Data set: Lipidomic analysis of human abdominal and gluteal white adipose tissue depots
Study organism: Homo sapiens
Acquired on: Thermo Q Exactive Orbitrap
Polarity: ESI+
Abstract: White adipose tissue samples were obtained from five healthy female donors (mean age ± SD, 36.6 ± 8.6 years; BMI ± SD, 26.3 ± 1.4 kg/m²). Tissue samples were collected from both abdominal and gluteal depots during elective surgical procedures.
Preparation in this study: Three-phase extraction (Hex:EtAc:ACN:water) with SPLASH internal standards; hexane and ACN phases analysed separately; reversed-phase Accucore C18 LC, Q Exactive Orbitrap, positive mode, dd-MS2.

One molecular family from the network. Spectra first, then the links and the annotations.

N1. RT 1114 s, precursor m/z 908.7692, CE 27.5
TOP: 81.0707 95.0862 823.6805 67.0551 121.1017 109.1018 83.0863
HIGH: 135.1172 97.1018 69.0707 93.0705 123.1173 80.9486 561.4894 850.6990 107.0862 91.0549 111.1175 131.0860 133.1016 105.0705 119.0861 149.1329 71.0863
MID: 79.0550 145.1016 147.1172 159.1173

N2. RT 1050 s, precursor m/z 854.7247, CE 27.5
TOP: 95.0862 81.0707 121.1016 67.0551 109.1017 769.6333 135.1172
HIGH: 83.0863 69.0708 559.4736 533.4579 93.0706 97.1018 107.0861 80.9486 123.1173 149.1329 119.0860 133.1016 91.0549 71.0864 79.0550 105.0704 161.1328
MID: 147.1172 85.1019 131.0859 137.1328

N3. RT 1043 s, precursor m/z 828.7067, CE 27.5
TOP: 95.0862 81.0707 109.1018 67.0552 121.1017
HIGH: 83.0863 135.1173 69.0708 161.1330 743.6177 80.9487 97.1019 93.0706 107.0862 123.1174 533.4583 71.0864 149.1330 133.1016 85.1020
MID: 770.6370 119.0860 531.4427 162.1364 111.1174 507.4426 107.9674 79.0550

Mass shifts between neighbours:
N3 to N2: +26.0181, +C2H2
N2 to N1: +54.0445, +C4H6

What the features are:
N2: Fragment formulas: 95.0862 C7H11+, 81.0707 C6H9+. [M+NH4]+ of TG 51:6, C54H92O6 (rule-based lipid annotation).
N3: C52H94NO6+; most likely C52H90O6 as [M+NH4]+. No structure assigned.
N1: Ion formula C58H102NO6+; adduct and structure open.
